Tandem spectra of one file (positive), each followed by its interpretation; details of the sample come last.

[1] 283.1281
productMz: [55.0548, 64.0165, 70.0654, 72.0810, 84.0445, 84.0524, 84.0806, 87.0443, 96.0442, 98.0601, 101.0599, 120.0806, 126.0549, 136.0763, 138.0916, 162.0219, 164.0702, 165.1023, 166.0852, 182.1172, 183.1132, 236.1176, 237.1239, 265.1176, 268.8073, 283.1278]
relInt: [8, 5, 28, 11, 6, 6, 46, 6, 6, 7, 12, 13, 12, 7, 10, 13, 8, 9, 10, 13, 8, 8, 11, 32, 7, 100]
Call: Composition C13H19N2O5+; not identified further. (p = 0.93). Retention time: 35 s.
Annotated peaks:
  m/z 55.0548 C4H7+
  m/z 70.0654 C4H8N+
  m/z 72.0810 C4H10N+
  m/z 84.0445 C4H6NO+ (C9H13NO4 lost)
  m/z 84.0806 C5H10N+ (C8H9NO5 lost)
  m/z 87.0443 C4H7O2+ (C9H12N2O3 lost)
  m/z 96.0442 C5H6NO+ (C8H13NO4 lost)
  m/z 98.0601 C5H8NO+ (C8H11NO4 lost)
  m/z 101.0599 C5H9O2+ (C8H10N2O3 lost)
  m/z 120.0806 C8H10N+ (C5H9NO5 lost)
  m/z 126.0549 C6H8NO2+ (C7H11NO3 lost)
  m/z 136.0763 C8H10NO+ (C5H9NO4 lost)
  m/z 138.0916 C8H12NO+ (C5H7NO4 lost)
  m/z 164.0702 C9H10NO2+ (C4H9NO3 lost)
  m/z 165.1023 C9H13N2O+ (C4H6O4 lost)
  m/z 166.0852 C9H12NO2+ (C4H7NO3 lost)
  m/z 182.1172 C10H16NO2+ (C3H3NO3 lost)
  m/z 183.1132 C9H15N2O2+ (C4H4O3 lost)
  m/z 237.1239 C12H17N2O3+ (CH2O2 lost)
  m/z 265.1176 C13H17N2O4+ (H2O lost)
  m/z 283.1278 C13H19N2O5+ precursor

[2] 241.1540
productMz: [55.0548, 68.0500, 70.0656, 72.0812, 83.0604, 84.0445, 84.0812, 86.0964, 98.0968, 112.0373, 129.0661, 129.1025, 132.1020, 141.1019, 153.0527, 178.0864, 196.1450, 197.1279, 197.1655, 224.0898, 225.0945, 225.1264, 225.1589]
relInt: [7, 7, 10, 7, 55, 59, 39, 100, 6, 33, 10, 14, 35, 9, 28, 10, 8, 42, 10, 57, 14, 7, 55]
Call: Composition C12H21N2O3+; not identified further. (p = 0.97). Retention time: 36 s.
Annotated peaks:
  m/z 55.0548 C4H7+ (C8H14N2O3 lost)
  m/z 68.0500 C4H6N+ (C8H15NO3 lost)
  m/z 70.0656 C4H8N+ (C8H13NO3 lost)
  m/z 72.0812 C4H10N+ (C8H11NO3 lost)
  m/z 83.0604 C4H7N2+ (C8H14O3 lost)
  m/z 84.0445 C4H6NO+ (C8H15NO2 lost)
  m/z 84.0812 C5H10N+ (C7H11NO3 lost)
  m/z 86.0964 C5H12N+ (C7H9NO3 lost)
  m/z 98.0968 C6H12N+ (C6H9NO3 lost)
  m/z 129.0661 C5H9N2O2+ (C7H12O lost)
  m/z 129.1025 C6H13N2O+ (C6H8O2 lost)
  m/z 132.1020 C6H14NO2+ (C6H7NO lost)
  m/z 141.1019 C7H13N2O+ (C5H8O2 lost)
  m/z 178.0864 C10H12NO2+ (C2H9NO lost)
  m/z 197.1279 C10H17N2O2+ (C2H4O lost)
  m/z 197.1655 C11H21N2O+ (CO2 lost)

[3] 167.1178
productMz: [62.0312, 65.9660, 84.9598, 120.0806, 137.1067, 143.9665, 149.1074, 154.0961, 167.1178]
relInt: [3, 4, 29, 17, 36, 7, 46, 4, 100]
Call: Composition C9H15N2O+; not identified further. (p = 0.99). Retention time: 61 s.
Annotated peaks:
  m/z 120.0806 C8H10N+ (CH5NO lost)
  m/z 137.1067 C8H13N2+ (CH2O lost)
  m/z 149.1074 C9H13N2+ (H2O lost)
  m/z 167.1178 C9H15N2O+ precursor

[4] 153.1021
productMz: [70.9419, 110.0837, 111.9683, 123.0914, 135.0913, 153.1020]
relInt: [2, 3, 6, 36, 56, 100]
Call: Composition C8H13N2O+; not identified further. (p = 0.98). Retention time: 62 s.
Chance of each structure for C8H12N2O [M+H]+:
  2-(3,6-dimethylpyrazin-2-yl)ethanol, Cc1cnc(C)c(CCO)n1 0.12
  Cc1cnc(CCO)c(C)n1 (in silico) 0.04
  none of these 0.84
Annotated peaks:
  m/z 123.0914 C7H11N2+ (CH2O lost)
  m/z 135.0913 C8H11N2+ (H2O lost)
  m/z 153.1020 C8H13N2O+ precursor

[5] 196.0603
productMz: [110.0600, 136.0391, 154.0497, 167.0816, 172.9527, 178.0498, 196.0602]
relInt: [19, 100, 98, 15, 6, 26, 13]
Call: Ion C9H10NO4+, likely [M+H]+ of C9H9NO4; structure open. Class: Benzene and substituted derivatives. (p = 0.99). Retention time: 74 s.
Chance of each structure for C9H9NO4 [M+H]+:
  3-Acetamido-4-hydroxybenzoic acid, CC(=O)Nc1cc(C(=O)O)ccc1O 0.33
  4-acetamido-3-hydroxybenzoic acid, CC(=O)Nc1ccc(C(=O)O)cc1O 0.04
  none of these 0.63
Annotated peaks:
  m/z 110.0600 C6H8NO+ (C3H2O3 lost)
  m/z 136.0391 C7H6NO2+ (C2H4O2 lost)
  m/z 154.0497 C7H8NO3+ (C2H2O lost)
  m/z 178.0498 C9H8NO3+ (H2O lost)
  m/z 196.0602 C9H10NO4+ precursor

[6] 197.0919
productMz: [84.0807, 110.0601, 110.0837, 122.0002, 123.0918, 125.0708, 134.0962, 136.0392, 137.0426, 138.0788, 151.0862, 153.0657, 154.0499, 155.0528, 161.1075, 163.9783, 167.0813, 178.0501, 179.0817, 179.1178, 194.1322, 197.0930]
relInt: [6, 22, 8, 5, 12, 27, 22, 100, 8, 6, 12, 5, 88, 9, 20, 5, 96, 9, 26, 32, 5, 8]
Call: Ion C9H13N2O3+, likely [M+H]+ of C9H12N2O3; structure open. (p = 0.77). Retention time: 75 s.
Chance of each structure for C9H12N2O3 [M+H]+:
  NCCOC(=O)c1cc(N)ccc1O (in silico) 0.17
  Nc1ccc(O)c(C(=O)NCCO)c1 (in silico) 0.04
  none of these 0.79
Annotated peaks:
  m/z 84.0807 C5H10N+ (C4H3NO3 lost)
  m/z 110.0601 C6H8NO+ (C3H5NO2 lost)
  m/z 123.0918 C7H11N2+ (C2H2O3 lost)
  m/z 125.0708 C6H9N2O+ (C3H4O2 lost)
  m/z 136.0392 C7H6NO2+ (C2H7NO lost)
  m/z 151.0862 C8H11N2O+ (CH2O2 lost)
  m/z 153.0657 C7H9N2O2+ (C2H4O lost)
  m/z 154.0499 C7H8NO3+ (C2H5N lost)
  m/z 167.0813 C8H11N2O2+ (CH2O lost)
  m/z 179.0817 C9H11N2O2+ (H2O lost)
  m/z 197.0930 C9H13N2O3+ precursor

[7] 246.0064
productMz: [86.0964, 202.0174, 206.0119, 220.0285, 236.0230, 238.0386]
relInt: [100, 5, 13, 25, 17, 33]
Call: No confident match or formula. Retention time: 100 s.

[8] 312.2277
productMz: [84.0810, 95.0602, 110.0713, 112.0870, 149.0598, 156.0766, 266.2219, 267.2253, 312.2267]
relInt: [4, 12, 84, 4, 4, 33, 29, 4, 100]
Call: Ion C16H30N3O3+, likely [M+H]+ of C16H29N3O3; structure open. Class: Carboxylic acids and derivatives. (p = 0.85). Retention time: 183 s.
Chance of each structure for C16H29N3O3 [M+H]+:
  O=C(O)C(Cc1cnc[nH]1)NCCCCCCCCCCO (in silico) 0.05
  CCCCCCCCCC(O)NC(Cc1cnc[nH]1)C(=O)O (in silico) 0.04
  CC(CCCCCCCCO)NC(Cc1cnc[nH]1)C(=O)O (in silico) 0.03
  none of these 0.88
Annotated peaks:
  m/z 84.0810 C5H10N+
  m/z 95.0602 C5H7N2+
  m/z 110.0713 C5H8N3+
  m/z 112.0870 C5H10N3+
  m/z 149.0598 C9H9O2+ (C7H21N3O lost)
  m/z 156.0766 C6H10N3O2+ (C10H20O lost)
  m/z 266.2219 C15H28N3O+ (CH2O2 lost)
  m/z 312.2267 C16H30N3O3+ precursor

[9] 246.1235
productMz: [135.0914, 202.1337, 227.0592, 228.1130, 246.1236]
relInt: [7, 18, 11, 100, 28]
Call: Ion C13H16N3O2+, likely [M+H]+ of C13H15N3O2; structure open. (p = 0.77). Retention time: 194 s.
Annotated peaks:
  m/z 135.0914 C8H11N2+ (C5H5NO2 lost)
  m/z 202.1337 C12H16N3+ (CO2 lost)
  m/z 228.1130 C13H14N3O+ (H2O lost)
  m/z 246.1236 C13H16N3O2+ precursor

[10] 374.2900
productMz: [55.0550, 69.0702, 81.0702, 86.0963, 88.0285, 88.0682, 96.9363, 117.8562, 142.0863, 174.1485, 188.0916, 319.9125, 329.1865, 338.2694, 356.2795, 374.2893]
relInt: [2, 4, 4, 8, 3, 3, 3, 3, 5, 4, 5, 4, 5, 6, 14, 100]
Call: Composition C20H40NO5+; not identified further. (p = 0.94). Retention time: 195 s.
Annotated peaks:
  m/z 55.0550 C4H7+
  m/z 69.0702 C5H9+
  m/z 81.0702 C6H9+
  m/z 86.0963 C5H12N+
  m/z 142.0863 C7H12NO2+
  m/z 174.1485 C9H20NO2+
  m/z 188.0916 C8H14NO4+ (C12H26O lost)
  m/z 338.2694 C20H36NO3+ (2 H2O lost)
  m/z 356.2795 C20H38NO4+ (H2O lost)
  m/z 374.2893 C20H40NO5+ precursor

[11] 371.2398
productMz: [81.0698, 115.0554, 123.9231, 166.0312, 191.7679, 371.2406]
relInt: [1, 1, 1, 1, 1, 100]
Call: Unknown. Retention time: 207 s.

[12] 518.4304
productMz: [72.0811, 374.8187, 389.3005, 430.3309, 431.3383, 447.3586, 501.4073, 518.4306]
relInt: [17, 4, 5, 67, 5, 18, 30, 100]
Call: Ion C31H56N3O3+, likely [M+H]+ of C31H55N3O3; structure open. Class: Steroids and steroid derivatives. (p = 0.97). Retention time: 233 s.
Annotated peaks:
  m/z 72.0811 C4H10N+
  m/z 430.3309 C27H44NO3+ (C4H12N2 lost)
  m/z 447.3586 C27H47N2O3+ (C4H9N lost)
  m/z 518.4306 C31H56N3O3+ precursor

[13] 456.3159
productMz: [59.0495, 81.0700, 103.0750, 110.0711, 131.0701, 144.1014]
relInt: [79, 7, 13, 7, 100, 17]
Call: Ion C21H46NO9+, likely [M+NH4]+ of C21H42O9; structure open. (p = 0.96). Retention time: 257 s.
Chance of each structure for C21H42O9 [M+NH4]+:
  CC(O)COC(C)COC(C)COC(C)COC(C)COC(C)COC(C)C(=O)O (in silico) 0.15
  CC(O)COC(C)COC(C)COC(C)COC(C)COC(C)COCCC(=O)O 0.05
  none of these 0.80
Annotated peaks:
  m/z 59.0495 C3H7O+
  m/z 81.0700 C6H9+
  m/z 103.0750 C5H11O2+
  m/z 131.0701 C6H11O3+

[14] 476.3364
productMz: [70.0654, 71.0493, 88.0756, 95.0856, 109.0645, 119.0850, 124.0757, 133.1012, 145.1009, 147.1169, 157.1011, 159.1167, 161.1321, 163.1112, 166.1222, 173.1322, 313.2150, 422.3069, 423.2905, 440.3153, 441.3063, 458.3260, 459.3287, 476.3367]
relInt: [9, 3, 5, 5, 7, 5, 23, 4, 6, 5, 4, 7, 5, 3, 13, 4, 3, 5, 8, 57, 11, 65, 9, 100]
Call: Composition C28H46NO5+; not identified further. (p = 0.99). Retention time: 300 s.
Annotated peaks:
  m/z 70.0654 C4H8N+
  m/z 71.0493 C4H7O+
  m/z 88.0756 C4H10NO+
  m/z 95.0856 C7H11+
  m/z 109.0645 C7H9O+
  m/z 119.0850 C9H11+
  m/z 124.0757 C7H10NO+
  m/z 133.1012 C10H13+
  m/z 145.1009 C11H13+
  m/z 147.1169 C11H15+
  m/z 157.1011 C12H13+
  m/z 159.1167 C12H15+
  m/z 161.1321 C12H17+
  m/z 163.1112 C11H15O+
  m/z 166.1222 C10H16NO+
  m/z 173.1322 C13H17+
  m/z 313.2150 C21H29O2+ (C7H17NO3 lost)
  m/z 423.2905 C28H39O3+ (2 H2O + NH3 lost)
  m/z 440.3153 C28H42NO3+ (2 H2O lost)
  m/z 458.3260 C28H44NO4+ (H2O lost)
  m/z 476.3367 C28H46NO5+ precursor

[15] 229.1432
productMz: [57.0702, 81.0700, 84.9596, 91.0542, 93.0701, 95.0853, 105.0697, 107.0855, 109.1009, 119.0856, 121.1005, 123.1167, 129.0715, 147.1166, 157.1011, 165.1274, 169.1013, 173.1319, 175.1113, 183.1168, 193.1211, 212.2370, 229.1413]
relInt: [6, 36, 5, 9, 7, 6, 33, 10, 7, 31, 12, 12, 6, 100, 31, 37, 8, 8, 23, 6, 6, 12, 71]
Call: No confident match or formula. Retention time: 302 s.

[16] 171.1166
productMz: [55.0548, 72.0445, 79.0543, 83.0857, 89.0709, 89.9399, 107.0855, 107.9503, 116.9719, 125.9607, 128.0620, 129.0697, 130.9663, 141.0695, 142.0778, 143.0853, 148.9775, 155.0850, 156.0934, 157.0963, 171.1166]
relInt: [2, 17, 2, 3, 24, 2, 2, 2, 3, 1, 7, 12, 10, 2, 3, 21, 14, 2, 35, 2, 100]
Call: Composition C13H15+; not identified further. (p = 0.98). Retention time: 325 s.
Annotated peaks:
  m/z 55.0548 C4H7+ (C9H8 lost)
  m/z 79.0543 C6H7+ (C7H8 lost)
  m/z 83.0857 C6H11+ (C7H4 lost)
  m/z 107.0855 C8H11+ (C5H4 lost)
  m/z 128.0620 C10H8+•
  m/z 129.0697 C10H9+ (C3H6 lost)
  m/z 141.0695 C11H9+ (C2H6 lost)
  m/z 143.0853 C11H11+ (C2H4 lost)
  m/z 155.0850 C12H11+ (CH4 lost)
  m/z 156.0934 C12H12+•
  m/z 171.1166 C13H15+ precursor

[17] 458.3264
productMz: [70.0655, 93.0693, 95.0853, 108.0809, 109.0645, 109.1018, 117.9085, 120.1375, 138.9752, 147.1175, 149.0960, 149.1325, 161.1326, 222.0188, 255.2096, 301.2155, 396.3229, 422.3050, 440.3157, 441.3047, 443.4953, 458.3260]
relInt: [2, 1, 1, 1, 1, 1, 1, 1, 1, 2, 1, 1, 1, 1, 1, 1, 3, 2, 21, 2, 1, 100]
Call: Composition C28H44NO4+; not identified further. (p = 0.99). Retention time: 362 s.
Annotated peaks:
  m/z 70.0655 C4H8N+
  m/z 93.0693 C7H9+
  m/z 95.0853 C7H11+
  m/z 108.0809 C7H10N+
  m/z 109.0645 C7H9O+
  m/z 109.1018 C8H13+
  m/z 147.1175 C11H15+
  m/z 149.0960 C10H13O+
  m/z 149.1325 C11H17+
  m/z 161.1326 C12H17+
  m/z 255.2096 C19H27+
  m/z 301.2155 C20H29O2+ (C8H15NO2 lost)
  m/z 422.3050 C28H40NO2+ (2 H2O lost)
  m/z 440.3157 C28H42NO3+ (H2O lost)
  m/z 458.3260 C28H44NO4+ precursor

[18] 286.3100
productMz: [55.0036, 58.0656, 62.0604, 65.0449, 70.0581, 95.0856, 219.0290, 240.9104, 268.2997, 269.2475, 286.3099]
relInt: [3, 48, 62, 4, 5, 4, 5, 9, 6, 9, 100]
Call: Composition C18H40NO+; not identified further. (p = 0.99). Retention time: 413 s.
Annotated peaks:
  m/z 58.0656 C3H8N+
  m/z 62.0604 C2H8NO+
  m/z 95.0856 C7H11+ (C11H29NO lost)
  m/z 268.2997 C18H38N+ (H2O lost)
  m/z 286.3099 C18H40NO+ precursor

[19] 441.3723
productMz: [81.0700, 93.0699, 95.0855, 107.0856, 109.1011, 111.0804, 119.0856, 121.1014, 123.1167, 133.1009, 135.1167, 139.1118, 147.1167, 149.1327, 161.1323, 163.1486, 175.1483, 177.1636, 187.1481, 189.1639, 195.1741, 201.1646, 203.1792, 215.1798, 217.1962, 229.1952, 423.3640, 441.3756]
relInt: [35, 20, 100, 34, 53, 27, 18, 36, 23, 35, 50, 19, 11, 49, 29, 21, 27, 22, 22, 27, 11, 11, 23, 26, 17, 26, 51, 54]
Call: C30H48O2, seen as [M+H]+. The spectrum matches Soyaspongenol C, CC1(C)C=CC2(C)CCC3(C)C(=CCC4C5(C)CCC(O)C(C)(CO)C5CCC43C)C2C1 (MSI level 2). Retention time: 430 s.
Annotated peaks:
  m/z 81.0700 C6H9+
  m/z 93.0699 C7H9+
  m/z 95.0855 C7H11+
  m/z 107.0856 C8H11+
  m/z 109.1011 C8H13+
  m/z 111.0804 C7H11O+
  m/z 119.0856 C9H11+
  m/z 121.1014 C9H13+
  m/z 123.1167 C9H15+
  m/z 133.1009 C10H13+
  m/z 135.1167 C10H15+
  m/z 147.1167 C11H15+
  m/z 149.1327 C11H17+
  m/z 161.1323 C12H17+
  m/z 163.1486 C12H19+
  m/z 175.1483 C13H19+
  m/z 177.1636 C13H21+
  m/z 187.1481 C14H19+
  m/z 189.1639 C14H21+
  m/z 201.1646 C15H21+
  m/z 203.1792 C15H23+
  m/z 215.1798 C16H23+
  m/z 229.1952 C17H25+
  m/z 441.3756 C30H49O2+ precursor

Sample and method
Organism or sample type: Mus musculus
Acquired on: Q Exactive
Extract: methanol-water (1:1)
Method: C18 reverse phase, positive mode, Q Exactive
Time: surgery
Material: stool
Sleep: sleep deprivation
Latitude and longitude as deposited: 42.06 N, 87.67 W
Strain: C57BL/6N
Treatment: BBS (control)
Data set: ONR Primary - Stool
Repository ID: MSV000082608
